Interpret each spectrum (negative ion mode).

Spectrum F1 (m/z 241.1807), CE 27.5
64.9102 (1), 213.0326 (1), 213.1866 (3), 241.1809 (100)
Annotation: Composition C14H25O3-; not identified further.
Peak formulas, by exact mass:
  m/z 241.1809 C14H25O3- (precursor)
  m/z 213.1866 C13H25O2- (CO lost)

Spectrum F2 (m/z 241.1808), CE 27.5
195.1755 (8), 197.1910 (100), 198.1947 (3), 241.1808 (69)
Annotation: Composition C14H25O3-; not identified further.
Peak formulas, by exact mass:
  m/z 241.1808 C14H25O3- (precursor)
  m/z 197.1910 C13H25O- (CO2 lost)
  m/z 195.1755 C13H23O- (CH2O2 lost)

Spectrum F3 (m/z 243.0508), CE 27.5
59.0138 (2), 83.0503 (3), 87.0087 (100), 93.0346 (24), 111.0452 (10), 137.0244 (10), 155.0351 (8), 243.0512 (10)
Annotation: Likely formula C10H12O7 ([M-H]-, ion C10H11O7-).
Peak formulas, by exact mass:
  m/z 243.0512 C10H11O7- (precursor)
  m/z 155.0351 C7H7O4- (C3H4O3 lost)
  m/z 137.0244 C7H5O3- (C3H6O4 lost)
  m/z 111.0452 C6H7O2- (C4H4O5 lost)
  m/z 93.0346 C6H5O- (C4H6O6 lost)
  m/z 87.0087 C3H3O3- (C7H8O4 lost)
Possible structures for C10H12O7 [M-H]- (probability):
  C=C(OC1CC(C(=O)O)=CC(O)C1O)C(=O)O, p=0.43
  CC1(C(=O)O)OC2C=C(C(=O)O)CC(O)C2O1 (in silico), p=0.05
  C=C(OC1C(O)CC=C(C(=O)O)C1O)C(=O)O, p=0.04
  none of these, p=0.48

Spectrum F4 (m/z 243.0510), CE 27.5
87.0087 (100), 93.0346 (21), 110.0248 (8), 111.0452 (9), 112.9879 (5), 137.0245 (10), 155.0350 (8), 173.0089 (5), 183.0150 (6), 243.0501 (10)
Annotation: Likely formula C10H12O7 ([M-H]-, ion C10H11O7-).
Peak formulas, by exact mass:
  m/z 243.0501 C10H11O7- (precursor)
  m/z 173.0089 C6H5O6- (C4H6O lost)
  m/z 155.0350 C7H7O4- (C3H4O3 lost)
  m/z 137.0245 C7H5O3- (C3H6O4 lost)
  m/z 112.9879 C4HO4- (C6H10O3 lost)
  m/z 111.0452 C6H7O2- (C4H4O5 lost)
  m/z 93.0346 C6H5O- (C4H6O6 lost)
  m/z 87.0087 C3H3O3- (C7H8O4 lost)
Possible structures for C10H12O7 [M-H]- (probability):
  C=C(OC1CC(C(=O)O)=CC(O)C1O)C(=O)O, p=0.43
  CC1(C(=O)O)OC2C=C(C(=O)O)CC(O)C2O1 (in silico), p=0.05
  C=C(OC1C(O)CC=C(C(=O)O)C1O)C(=O)O, p=0.04
  none of these, p=0.48

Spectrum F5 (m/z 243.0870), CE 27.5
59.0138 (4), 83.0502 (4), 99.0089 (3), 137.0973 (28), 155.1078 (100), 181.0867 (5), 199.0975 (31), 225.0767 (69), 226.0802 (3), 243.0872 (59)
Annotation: Composition C11H15O6-; not identified further.
Peak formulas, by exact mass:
  m/z 243.0872 C11H15O6- (precursor)
  m/z 225.0767 C11H13O5- (H2O lost)
  m/z 199.0975 C10H15O4- (CO2 lost)
  m/z 181.0867 C10H13O3- (CH2O3 lost)
  m/z 155.1078 C9H15O2- (C2O4 lost)
  m/z 137.0973 C9H13O- (C2H2O5 lost)

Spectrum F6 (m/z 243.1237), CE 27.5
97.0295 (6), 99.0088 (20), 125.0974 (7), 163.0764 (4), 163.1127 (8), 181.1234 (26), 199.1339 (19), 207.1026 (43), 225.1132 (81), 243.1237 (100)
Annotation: Putatively 4-Oxododecanedioic acid (C12H20O5, [M-H]-): O=C(O)CCCCCCCC(=O)CCC(=O)O Shorthand FA 12:2;O3. Regioisomers cannot be ruled out by MS2.
Peak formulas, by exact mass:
  m/z 243.1237 C12H19O5- (precursor)
  m/z 225.1132 C12H17O4- (H2O lost)
  m/z 207.1026 C12H15O3- (2 H2O lost)
  m/z 199.1339 C11H19O3- (CO2 lost)
  m/z 181.1234 C11H17O2- (CH2O3 lost)
  m/z 163.1127 C11H15O- (CH4O4 lost)
  m/z 125.0974 C8H13O- (C4H6O4 lost)
  m/z 99.0088 C4H3O3- (*C(=O)CCC(=O)O)
  m/z 97.0295 C5H5O2- (C7H14O3 lost)

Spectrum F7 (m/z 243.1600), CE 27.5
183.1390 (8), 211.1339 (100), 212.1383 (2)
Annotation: Composition C13H23O4-; not identified further.
Peak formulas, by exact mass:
  m/z 211.1339 C12H19O3- (CH4O lost)
  m/z 183.1390 C11H19O2- (C2H4O2 lost)

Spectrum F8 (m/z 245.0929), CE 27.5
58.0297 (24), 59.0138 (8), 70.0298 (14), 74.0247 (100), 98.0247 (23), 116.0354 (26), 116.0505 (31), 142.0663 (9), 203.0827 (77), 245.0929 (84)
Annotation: Level 2: N-Acetyltryptophan | C13H14N2O3 | [M-H]- | c12ccccc1[nH]cc2CC(NC(C)=O)C(=O)O. Belongs to Carboxylic acids and derivatives.
Peak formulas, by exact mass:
  m/z 245.0929 C13H13N2O3- (precursor)
  m/z 203.0827 C11H11N2O2- (C2H2O lost)
  m/z 142.0663 C10H8N- (C3H5NO3 lost)
  m/z 116.0505 C8H6N- (*c1c[nH]c2ccccc12)
  m/z 116.0354 C4H6NO3- (*C(NC(C)=O)C(=O)O)
  m/z 98.0247 C4H4NO2- (C9H9NO lost)
  m/z 74.0247 C2H4NO2- glycinate
  m/z 70.0298 C3H4NO- (C10H9NO2 lost)
  m/z 58.0297 C2H4NO- (C11H9NO2 lost)

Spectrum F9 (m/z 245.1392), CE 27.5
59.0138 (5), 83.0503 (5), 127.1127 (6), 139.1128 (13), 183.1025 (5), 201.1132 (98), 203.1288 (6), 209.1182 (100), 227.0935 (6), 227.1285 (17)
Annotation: Likely formula C12H22O5 ([M-H]-, ion C12H21O5-).
Peak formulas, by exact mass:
  m/z 227.1285 C12H19O4- (H2O lost)
  m/z 209.1182 C12H17O3- (2 H2O lost)
  m/z 203.1288 C10H19O4- (C2H2O lost)
  m/z 201.1132 C10H17O4- (C2H4O lost)
  m/z 183.1025 C10H15O3- (C2H6O2 lost)
  m/z 139.1128 C9H15O- (C3H6O4 lost)
  m/z 127.1127 C8H15O- (C4H6O4 lost)
  m/z 83.0503 C5H7O- (C7H14O4 lost)
  m/z 59.0138 C2H3O2- (C10H18O3 lost)

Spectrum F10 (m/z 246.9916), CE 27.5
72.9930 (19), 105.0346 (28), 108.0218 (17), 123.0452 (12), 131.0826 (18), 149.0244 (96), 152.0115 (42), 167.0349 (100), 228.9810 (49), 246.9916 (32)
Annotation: Likely formula C8H8O7S ([M-H]-, ion C8H7O7S-).
Peak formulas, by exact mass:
  m/z 246.9916 C8H7O7S- (precursor)
  m/z 228.9810 C8H5O6S- (H2O lost)
  m/z 167.0349 C8H7O4- (SO3 lost)
  m/z 152.0115 C7H4O4-•
  m/z 149.0244 C8H5O3- (H2O4S lost)
  m/z 123.0452 C7H7O2- (CO5S lost)
  m/z 108.0218 C6H4O2-•
  m/z 105.0346 C7H5O- (CH2O6S lost)
  m/z 72.9930 C2HO3- (C6H6O4S lost)

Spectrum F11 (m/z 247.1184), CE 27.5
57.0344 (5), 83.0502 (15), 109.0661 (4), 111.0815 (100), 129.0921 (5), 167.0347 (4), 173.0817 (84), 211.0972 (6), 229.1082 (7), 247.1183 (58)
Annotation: Level 3: related to the [M+HCOO]- ion of 3-(1-hydroxyhexyl)-5-(hydroxymethyl)oxolan-2-one, CCCCCC(O)C1CC(CO)OC1=O, with -CH2 (-14.0157 Da). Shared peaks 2, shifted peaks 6. Formula C10H18O4, [M+HCOO]-. Probably one CH2 fewer (demethylated form or lower homolog); the site is not known. The link is tentative. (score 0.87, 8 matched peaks).
Peak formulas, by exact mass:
  m/z 247.1183 C11H19O6- (precursor)
  m/z 173.0817 C8H13O4- (C3H6O2 lost)
  m/z 129.0921 C7H13O2- (C4H6O4 lost)
  m/z 111.0815 C7H11O- (C4H8O5 lost)
  m/z 109.0661 C7H9O- (C4H10O5 lost)
  m/z 83.0502 C5H7O- (C6H12O5 lost)
  m/z 57.0344 C3H5O- (C8H14O5 lost)

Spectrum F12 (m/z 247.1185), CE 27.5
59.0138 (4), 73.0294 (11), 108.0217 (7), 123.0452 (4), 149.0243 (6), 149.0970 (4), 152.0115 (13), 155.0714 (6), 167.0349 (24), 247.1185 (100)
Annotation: Likely formula C11H20O6 ([M-H]-, ion C11H19O6-).
Peak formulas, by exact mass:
  m/z 247.1185 C11H19O6- (precursor)
  m/z 167.0349 C8H7O4- (C3H12O2 lost)
  m/z 155.0714 C8H11O3- (C3H8O3 lost)
  m/z 149.0970 C10H13O- (CH6O5 lost)
  m/z 149.0243 C8H5O3- (C3H14O3 lost)
  m/z 123.0452 C7H7O2- (C4H12O4 lost)
  m/z 108.0217 C6H4O2-•
  m/z 73.0294 C3H5O2- (C8H14O4 lost)
  m/z 59.0138 C2H3O2- (C9H16O4 lost)

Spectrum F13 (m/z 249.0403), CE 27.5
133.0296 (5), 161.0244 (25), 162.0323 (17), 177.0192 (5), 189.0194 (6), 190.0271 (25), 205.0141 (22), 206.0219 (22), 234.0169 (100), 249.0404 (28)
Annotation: Likely formula C12H10O6 ([M-H]-, ion C12H9O6-).
Peak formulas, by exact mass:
  m/z 249.0404 C12H9O6- (precursor)
  m/z 234.0169 C11H6O6-•
  m/z 206.0219 C10H6O5-•
  m/z 190.0271 C10H6O4-•
  m/z 177.0192 C9H5O4- (C3H4O2 lost)
  m/z 162.0323 C9H6O3-•
  m/z 161.0244 C9H5O3- (C3H4O3 lost)
  m/z 133.0296 C8H5O2- (C4H4O4 lost)

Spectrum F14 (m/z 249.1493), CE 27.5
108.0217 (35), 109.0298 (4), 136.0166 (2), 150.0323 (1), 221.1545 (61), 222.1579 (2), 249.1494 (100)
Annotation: Composition C15H21O3-; not identified further.
Peak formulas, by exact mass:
  m/z 249.1494 C15H21O3- (precursor)
  m/z 221.1545 C14H21O2- (CO lost)
  m/z 109.0298 C6H5O2- (C9H16O lost)
  m/z 108.0217 C6H4O2-•

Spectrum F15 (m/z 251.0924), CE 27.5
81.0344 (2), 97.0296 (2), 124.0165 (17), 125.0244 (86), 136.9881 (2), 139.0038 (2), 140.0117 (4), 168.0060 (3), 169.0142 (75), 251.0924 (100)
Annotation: Likely formula C13H16O5 ([M-H]-, ion C13H15O5-). Likely class: Benzene and substituted derivatives.
Peak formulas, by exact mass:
  m/z 251.0924 C13H15O5- (precursor)
  m/z 169.0142 C7H5O5- (C6H10 lost)
  m/z 125.0244 C6H5O3- (C7H10O2 lost)
  m/z 124.0165 C6H4O3-•
Possible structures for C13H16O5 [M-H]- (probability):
  hex-3-enyl 3,4,5-trihydroxybenzoate, CCC=CCCOC(=O)c1cc(O)c(O)c(O)c1, p=0.33
  none of these, p=0.67

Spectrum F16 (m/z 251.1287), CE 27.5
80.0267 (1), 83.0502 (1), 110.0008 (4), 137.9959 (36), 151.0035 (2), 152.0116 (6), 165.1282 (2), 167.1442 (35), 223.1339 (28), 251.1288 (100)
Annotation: Likely formula C14H20O4 ([M-H]-, ion C14H19O4-).
Peak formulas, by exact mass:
  m/z 251.1288 C14H19O4- (precursor)
  m/z 223.1339 C13H19O3- (CO lost)
  m/z 167.1442 C11H19O- (C3O3 lost)
  m/z 165.1282 C11H17O- (C3H2O3 lost)
  m/z 152.0116 C7H4O4-•
Possible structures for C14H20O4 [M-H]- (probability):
  CCCCCCCCCc1c(O)c(=O)c(=O)c1=O (in silico), p=0.09
  2,5-dihydroxy-3-octylcyclohexa-2,5-diene-1,4-dione, CCCCCCCCC1=C(O)C(=O)C=C(O)C1=O, p=0.06
  none of these, p=0.85

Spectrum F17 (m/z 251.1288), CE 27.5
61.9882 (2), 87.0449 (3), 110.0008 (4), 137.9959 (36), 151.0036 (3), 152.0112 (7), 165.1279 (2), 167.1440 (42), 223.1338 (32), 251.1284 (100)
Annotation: Likely formula C14H20O4 ([M-H]-, ion C14H19O4-).
Peak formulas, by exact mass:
  m/z 251.1284 C14H19O4- (precursor)
  m/z 223.1338 C13H19O3- (CO lost)
  m/z 167.1440 C11H19O- (C3O3 lost)
  m/z 165.1279 C11H17O- (C3H2O3 lost)
  m/z 152.0112 C7H4O4-•
  m/z 87.0449 C4H7O2- (C10H12O2 lost)
Possible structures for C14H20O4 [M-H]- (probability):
  CCCCCCCCCc1c(O)c(=O)c(=O)c1=O (in silico), p=0.09
  2,5-dihydroxy-3-octylcyclohexa-2,5-diene-1,4-dione, CCCCCCCCC1=C(O)C(=O)C=C(O)C1=O, p=0.06
  none of these, p=0.85

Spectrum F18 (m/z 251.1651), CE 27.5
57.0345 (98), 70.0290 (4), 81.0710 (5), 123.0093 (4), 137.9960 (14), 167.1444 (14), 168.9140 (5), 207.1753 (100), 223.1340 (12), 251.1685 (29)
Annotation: Likely formula C15H24O3 ([M-H]-, ion C15H23O3-).
Peak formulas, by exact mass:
  m/z 223.1340 C13H19O3- (C2H4 lost)
  m/z 207.1753 C14H23O- (CO2 lost)
  m/z 167.1444 C11H19O- (C4H4O2 lost)
  m/z 81.0710 C6H9- (C9H14O3 lost)
  m/z 57.0345 C3H5O- (C12H18O2 lost)
Possible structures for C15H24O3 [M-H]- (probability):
  7-methylidene-10-oxo-4-propan-2-ylundec-5-enoic acid, C=C(C=CC(CCC(=O)O)C(C)C)CCC(C)=O, p=0.17
  tricinonoic acid, C=C(C=CC(CCC(C)=O)C(C)C)CCC(=O)O, p=0.08
  CC(C=CCC(C)CCC1OC1(C)C)=CC(=O)O, p=0.07
  none of these, p=0.68

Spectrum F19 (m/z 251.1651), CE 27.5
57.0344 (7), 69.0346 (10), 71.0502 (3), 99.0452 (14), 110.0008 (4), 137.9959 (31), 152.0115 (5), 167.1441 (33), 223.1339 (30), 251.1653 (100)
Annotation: Likely formula C15H24O3 ([M-H]-, ion C15H23O3-).
Peak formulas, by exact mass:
  m/z 251.1653 C15H23O3- (precursor)
  m/z 223.1339 C13H19O3- (C2H4 lost)
  m/z 167.1441 C11H19O- (C4H4O2 lost)
  m/z 99.0452 C5H7O2- (C10H16O lost)
  m/z 71.0502 C4H7O- (C11H16O2 lost)
  m/z 69.0346 C4H5O- (C11H18O2 lost)
  m/z 57.0344 C3H5O- (C12H18O2 lost)

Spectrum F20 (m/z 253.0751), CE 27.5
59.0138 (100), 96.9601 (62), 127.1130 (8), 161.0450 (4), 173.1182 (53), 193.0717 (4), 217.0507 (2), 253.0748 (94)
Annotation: Likely formula C9H18O6S ([M-H]-, ion C9H17O6S-). Likely class: Organic sulfuric acids and derivatives.
Peak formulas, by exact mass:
  m/z 253.0748 C9H17O6S- (precursor)
  m/z 193.0717 C7H13O6- (C2H4S lost)
  m/z 173.1182 C9H17O3- (SO3 lost)
  m/z 127.1130 C8H15O- (CH2O5S lost)
  m/z 96.9601 HO4S- (C9H16O2 lost)
  m/z 59.0138 C2H3O2- (C7H14O4S lost)

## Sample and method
Source given for the study: Ardisia japonica
MS platform: Q Exactive
Dataset: Reference metabolome of Ardisia japonica, several tissues, redundant spectra removed
